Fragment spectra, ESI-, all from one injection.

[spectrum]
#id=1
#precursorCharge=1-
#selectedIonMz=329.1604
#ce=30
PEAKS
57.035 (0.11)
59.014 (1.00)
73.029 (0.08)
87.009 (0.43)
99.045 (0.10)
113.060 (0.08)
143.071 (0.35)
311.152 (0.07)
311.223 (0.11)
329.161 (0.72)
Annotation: The ion is C16H25O7-. Confidence 0.98. tR 27.3 min.
Peaks: 329.161 precursor; 143.071 C7H11O3-; 113.060 C6H9O2-; 99.045 C5H7O2-; 87.009 C3H3O3-; 73.029 C3H5O2-; 59.014 C2H3O2-; 57.035 C3H5O-

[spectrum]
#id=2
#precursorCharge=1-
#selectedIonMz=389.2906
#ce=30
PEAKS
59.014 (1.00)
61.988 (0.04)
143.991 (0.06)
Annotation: The ion is C21H41O6-. Confidence 0.96. tR 25.5 min.
Peaks: 59.014 C2H3O2-

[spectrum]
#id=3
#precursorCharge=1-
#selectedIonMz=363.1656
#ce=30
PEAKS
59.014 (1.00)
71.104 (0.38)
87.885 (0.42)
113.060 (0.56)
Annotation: The ion is C16H27O9-. Confidence 0.94. tR 29.2 min.
Peaks: 113.060 C6H9O2-; 59.014 C2H3O2-

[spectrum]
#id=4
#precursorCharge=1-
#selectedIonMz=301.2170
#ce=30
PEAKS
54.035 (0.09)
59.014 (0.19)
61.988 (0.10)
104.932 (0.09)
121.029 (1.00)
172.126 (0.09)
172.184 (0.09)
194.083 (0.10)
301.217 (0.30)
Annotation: The ion is C20H29O2-. Confidence 0.97. tR 22.9 min.
Peaks: 301.217 precursor; 121.029 C7H5O2-; 59.014 C2H3O2-

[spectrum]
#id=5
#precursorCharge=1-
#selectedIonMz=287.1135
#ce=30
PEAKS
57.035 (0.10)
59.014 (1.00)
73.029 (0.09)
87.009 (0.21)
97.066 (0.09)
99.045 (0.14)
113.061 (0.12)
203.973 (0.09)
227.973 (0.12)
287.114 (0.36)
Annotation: Tentative composition C13H19O7-. Confidence 0.88. tR 27.6 min.
Peaks: 287.114 precursor; 113.061 C6H9O2-; 99.045 C5H7O2-; 97.066 C6H9O-; 87.009 C3H3O3-; 73.029 C3H5O2-; 59.014 C2H3O2-; 57.035 C3H5O-

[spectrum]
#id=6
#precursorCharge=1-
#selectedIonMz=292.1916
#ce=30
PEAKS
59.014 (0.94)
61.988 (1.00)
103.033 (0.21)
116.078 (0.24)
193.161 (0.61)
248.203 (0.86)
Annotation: The ion is C17H26NO3-. This ion alone may not settle the call. Confidence 0.91. tR 24.6 min.
Peaks: 248.203 C16H26NO- (CO2 lost); 193.161 C13H21O- (C4H5NO2 lost); 59.014 C2H3O2-

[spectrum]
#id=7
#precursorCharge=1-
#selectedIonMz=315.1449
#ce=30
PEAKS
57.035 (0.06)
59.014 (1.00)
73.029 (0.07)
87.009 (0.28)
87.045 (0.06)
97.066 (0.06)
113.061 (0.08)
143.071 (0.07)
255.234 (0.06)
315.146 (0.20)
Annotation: Tentative composition C15H23O7-. Confidence 0.69. tR 28.7 min.
Peaks: 315.146 precursor; 143.071 C7H11O3-; 113.061 C6H9O2-; 97.066 C6H9O-; 87.045 C4H7O2-; 87.009 C3H3O3-; 73.029 C3H5O2-; 59.014 C2H3O2-; 57.035 C3H5O-

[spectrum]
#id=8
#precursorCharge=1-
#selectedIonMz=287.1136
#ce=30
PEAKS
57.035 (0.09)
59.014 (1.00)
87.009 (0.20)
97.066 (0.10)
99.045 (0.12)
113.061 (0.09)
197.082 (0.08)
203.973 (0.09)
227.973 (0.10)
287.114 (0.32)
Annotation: Tentative composition C13H19O7-. Confidence 0.88. tR 27.2 min.
Peaks: 287.114 precursor; 197.082 C10H13O4- (C3H6O3 lost); 113.061 C6H9O2-; 99.045 C5H7O2-; 97.066 C6H9O-; 87.009 C3H3O3-; 59.014 C2H3O2-; 57.035 C3H5O-

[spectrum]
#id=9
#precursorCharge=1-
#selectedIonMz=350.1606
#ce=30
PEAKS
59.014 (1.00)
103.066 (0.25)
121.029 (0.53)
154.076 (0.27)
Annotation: The ion is C18H24NO6-. Confidence 0.93. tR 26.3 min.
Peaks: 121.029 C7H5O2-; 59.014 C2H3O2-

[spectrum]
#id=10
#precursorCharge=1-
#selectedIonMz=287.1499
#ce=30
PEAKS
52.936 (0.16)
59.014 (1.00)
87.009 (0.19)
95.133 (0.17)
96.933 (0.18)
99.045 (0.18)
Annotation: The ion is C14H23O6-. Confidence 0.99. tR 28.2 min.
Peaks: 99.045 C5H7O2-; 87.009 C3H3O3-; 59.014 C2H3O2-

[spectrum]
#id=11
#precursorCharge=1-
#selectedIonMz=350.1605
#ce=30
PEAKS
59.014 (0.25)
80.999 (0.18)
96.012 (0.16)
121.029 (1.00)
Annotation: The ion is C18H24NO6-. Confidence 0.93. tR 23.3 min.
Peaks: 121.029 C7H5O2-; 80.999 C4HO2-; 59.014 C2H3O2-

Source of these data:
Species: Caenorhabditis elegans
MS platform: Thermo Orbitrap ID-X Tribrid
Study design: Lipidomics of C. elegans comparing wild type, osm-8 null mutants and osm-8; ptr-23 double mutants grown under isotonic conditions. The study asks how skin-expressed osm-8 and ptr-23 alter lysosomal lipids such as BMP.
Method: negative mode lipidomics, C18
Time: day 1 adult
Genotype: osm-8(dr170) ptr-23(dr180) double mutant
Medium: NGM plates with OP50, 51 mM NaCl
Material: whole worms (day 1 adults)
Study: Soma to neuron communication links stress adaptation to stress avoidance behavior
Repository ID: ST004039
